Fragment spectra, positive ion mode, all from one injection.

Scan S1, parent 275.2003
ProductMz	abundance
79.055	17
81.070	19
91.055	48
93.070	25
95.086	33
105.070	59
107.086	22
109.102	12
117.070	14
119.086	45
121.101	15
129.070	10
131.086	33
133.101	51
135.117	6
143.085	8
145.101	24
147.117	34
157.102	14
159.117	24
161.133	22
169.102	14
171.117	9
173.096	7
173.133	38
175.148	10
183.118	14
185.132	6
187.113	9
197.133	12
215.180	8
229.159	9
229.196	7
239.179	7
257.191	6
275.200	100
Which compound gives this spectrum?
Ion formula C18H27O2+; adduct and structure open. Likely class: Fatty Acyls. Confidence 1.00. tR 5.5 min.

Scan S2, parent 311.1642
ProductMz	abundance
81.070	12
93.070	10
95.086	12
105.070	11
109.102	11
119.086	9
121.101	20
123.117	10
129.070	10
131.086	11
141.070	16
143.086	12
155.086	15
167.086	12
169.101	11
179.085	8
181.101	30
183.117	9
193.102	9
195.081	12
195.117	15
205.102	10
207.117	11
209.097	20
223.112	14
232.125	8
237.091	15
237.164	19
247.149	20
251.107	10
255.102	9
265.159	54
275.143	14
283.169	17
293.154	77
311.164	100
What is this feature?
Ion formula C20H23O3+; adduct and structure open. Confidence 1.00. tR 5.4 min.

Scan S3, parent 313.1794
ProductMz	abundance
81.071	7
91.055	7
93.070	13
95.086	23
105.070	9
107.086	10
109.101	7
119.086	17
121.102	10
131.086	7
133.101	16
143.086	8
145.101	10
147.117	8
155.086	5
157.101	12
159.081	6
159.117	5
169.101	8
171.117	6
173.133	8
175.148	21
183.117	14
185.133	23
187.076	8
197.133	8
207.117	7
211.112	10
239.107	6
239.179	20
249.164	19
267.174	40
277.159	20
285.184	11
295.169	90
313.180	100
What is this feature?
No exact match. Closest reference: a known compound, CC1(C(=O)O)CCCC2(C)C1CCC13CC(CCC21)C1(CO)OC31 ([M+H-H2O]+ 317.2111), shifted by -4.0313 (-H4). Ion formula C20H25O3+. The formula is firmer than the structure. tR 5.7 min.

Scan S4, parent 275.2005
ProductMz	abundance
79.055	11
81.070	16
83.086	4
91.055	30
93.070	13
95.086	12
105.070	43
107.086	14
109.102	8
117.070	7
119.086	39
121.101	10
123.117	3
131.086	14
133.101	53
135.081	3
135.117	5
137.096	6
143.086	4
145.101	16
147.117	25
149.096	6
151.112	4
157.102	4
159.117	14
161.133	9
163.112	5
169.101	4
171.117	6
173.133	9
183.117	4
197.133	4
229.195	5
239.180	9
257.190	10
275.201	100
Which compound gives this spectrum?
Ion formula C18H27O2+; adduct and structure open. Likely class: Fatty Acyls. Confidence 1.00. tR 5.3 min.

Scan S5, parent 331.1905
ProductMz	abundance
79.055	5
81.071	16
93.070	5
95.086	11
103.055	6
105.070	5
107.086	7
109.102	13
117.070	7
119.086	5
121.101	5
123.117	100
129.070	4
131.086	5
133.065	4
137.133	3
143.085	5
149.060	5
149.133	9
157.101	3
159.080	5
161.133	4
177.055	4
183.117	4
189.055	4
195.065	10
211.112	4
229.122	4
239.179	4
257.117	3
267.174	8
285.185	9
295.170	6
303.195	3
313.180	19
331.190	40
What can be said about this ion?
Ion formula C20H27O4+; adduct and structure open. Confidence 0.99. tR 5.9 min.

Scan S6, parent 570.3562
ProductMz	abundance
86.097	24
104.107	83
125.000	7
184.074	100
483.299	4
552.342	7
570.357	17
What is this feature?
Level 3: LPC 22:5 | C30H52NO7P | [M+H]+. The chain is known only by its carbons and double bonds. tR 5.7 min.

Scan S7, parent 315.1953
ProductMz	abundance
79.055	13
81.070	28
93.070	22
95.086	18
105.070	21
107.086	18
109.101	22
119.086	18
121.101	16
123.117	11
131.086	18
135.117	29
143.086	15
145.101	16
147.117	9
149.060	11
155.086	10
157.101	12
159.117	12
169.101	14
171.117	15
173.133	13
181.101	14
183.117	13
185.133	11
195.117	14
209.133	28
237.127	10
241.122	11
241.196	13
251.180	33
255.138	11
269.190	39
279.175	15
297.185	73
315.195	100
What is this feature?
Ion formula C20H27O3+; adduct and structure open. Confidence 1.00. tR 5.7 min.

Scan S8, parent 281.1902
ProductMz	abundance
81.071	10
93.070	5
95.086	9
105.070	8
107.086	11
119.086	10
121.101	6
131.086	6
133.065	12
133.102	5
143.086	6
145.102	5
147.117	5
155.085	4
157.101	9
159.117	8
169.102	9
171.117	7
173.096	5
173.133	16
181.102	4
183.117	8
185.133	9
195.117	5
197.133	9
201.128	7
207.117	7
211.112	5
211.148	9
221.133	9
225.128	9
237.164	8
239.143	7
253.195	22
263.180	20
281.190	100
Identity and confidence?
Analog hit: 7-hydroxy-10-(hydroxymethyl)-4,8,11,15-tetramethylbicyclo[11.2.0]pentadeca-4,8,14-trien-6-one | CC1=CC(=O)C(O)C(C)=CC(CO)C(C)CC2C=C(C)C2CC1 | [M+H-2H2O]+ | delta -2.0157 | -H2. Ion formula C20H25O+. The link is tentative. tR 5.9 min.

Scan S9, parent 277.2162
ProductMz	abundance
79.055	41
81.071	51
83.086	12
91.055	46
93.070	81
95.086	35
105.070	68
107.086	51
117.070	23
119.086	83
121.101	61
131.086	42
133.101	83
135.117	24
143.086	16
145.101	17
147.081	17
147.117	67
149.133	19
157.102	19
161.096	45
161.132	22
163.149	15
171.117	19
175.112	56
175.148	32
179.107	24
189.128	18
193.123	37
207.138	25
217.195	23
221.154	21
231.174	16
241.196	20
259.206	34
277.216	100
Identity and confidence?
Ion formula C18H29O2+; adduct and structure open. Confidence 1.00. tR 6.0 min.

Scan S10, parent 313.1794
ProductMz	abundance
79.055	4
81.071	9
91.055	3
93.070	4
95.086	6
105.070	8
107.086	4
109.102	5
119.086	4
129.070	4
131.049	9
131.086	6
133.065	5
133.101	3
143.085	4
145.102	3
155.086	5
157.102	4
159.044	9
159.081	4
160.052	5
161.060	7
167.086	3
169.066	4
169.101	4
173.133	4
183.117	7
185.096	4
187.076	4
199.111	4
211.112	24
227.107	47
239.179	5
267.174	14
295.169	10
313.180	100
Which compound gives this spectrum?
Ion formula C20H25O3+; adduct and structure open. Confidence 0.99. tR 5.6 min.

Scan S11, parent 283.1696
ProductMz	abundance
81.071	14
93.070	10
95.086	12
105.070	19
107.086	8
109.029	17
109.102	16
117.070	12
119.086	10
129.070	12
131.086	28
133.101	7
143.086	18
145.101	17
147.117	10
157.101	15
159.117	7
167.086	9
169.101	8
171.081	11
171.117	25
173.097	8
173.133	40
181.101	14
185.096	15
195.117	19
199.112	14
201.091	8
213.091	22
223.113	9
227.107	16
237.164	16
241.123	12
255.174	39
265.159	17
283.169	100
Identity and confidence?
Ion formula C19H23O2+; adduct and structure open. Confidence 0.99. tR 5.7 min.

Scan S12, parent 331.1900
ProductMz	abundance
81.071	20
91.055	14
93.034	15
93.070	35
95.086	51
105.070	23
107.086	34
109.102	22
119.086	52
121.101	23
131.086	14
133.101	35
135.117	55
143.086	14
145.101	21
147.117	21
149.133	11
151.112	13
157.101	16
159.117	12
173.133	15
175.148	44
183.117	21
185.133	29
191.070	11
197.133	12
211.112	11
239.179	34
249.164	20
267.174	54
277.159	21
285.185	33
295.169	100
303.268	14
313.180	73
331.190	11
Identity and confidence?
Ion formula C20H27O4+; adduct and structure open. Confidence 1.00. tR 5.7 min.

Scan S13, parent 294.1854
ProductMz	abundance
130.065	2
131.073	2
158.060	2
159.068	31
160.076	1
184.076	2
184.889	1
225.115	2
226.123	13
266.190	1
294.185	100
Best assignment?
Likely formula C20H23NO ([M+H]+, ion C20H24NO+). Likely class: Quinolines and derivatives. Confidence 0.82. tR 5.9 min.
Possible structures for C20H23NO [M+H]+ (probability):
(5-ethenyl-2-bicyclo[2.2.2]octanyl)-quinolin-4-ylmethanol, C=CC1CC2CCC1CC2C(O)c1ccnc2ccccc12 30%
none of these 70%

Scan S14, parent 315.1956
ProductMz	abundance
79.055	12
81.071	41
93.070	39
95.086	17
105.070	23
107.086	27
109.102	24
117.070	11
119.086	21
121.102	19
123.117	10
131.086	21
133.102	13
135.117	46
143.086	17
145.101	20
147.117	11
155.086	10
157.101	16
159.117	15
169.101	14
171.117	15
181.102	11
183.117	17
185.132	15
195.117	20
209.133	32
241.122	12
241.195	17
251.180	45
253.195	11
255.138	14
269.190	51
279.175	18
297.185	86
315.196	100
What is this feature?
Ion formula C20H27O3+; adduct and structure open. Likely class: Prenol lipids. Confidence 1.00. tR 5.8 min.

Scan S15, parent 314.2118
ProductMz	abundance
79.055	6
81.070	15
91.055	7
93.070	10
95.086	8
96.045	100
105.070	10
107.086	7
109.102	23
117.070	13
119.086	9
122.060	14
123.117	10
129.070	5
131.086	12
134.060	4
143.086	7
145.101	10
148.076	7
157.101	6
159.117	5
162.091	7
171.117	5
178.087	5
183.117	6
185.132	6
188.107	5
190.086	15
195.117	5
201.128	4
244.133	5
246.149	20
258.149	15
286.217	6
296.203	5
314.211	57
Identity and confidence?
Ion formula C20H28NO2+; adduct and structure open. Confidence 0.97. tR 5.4 min.

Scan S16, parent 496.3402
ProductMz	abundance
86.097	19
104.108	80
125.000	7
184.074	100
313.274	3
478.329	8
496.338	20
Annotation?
Level 3: LPC 16:0 | C24H50NO7P | [M+H]+. tR 5.8 min.

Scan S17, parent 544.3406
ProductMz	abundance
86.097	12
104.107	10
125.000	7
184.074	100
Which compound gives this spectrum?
[M+H]+ of LPC 20:4, C28H50NO7P (rule-based lipid annotation). Double-bond position and branching are not determined. tR 5.5 min.

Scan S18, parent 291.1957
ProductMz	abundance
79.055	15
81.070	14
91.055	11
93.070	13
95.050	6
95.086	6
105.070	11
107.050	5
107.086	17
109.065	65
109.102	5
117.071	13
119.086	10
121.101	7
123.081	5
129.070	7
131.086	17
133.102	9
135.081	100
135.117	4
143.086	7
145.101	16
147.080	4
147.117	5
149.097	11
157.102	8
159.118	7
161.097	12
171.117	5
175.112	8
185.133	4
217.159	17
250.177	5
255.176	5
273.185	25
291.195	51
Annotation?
Ion formula C18H27O3+; adduct and structure open. Confidence 1.00. tR 5.2 min.

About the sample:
Source: Stachytarpheta cayennensis
Acquired on: Q Exactive
Preparation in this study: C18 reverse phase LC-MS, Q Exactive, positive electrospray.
Material: plant
Method: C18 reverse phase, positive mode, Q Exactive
Extract: methanol-water (4:1)
Latitude and longitude as deposited: 21.64 N, 158.07 W
Data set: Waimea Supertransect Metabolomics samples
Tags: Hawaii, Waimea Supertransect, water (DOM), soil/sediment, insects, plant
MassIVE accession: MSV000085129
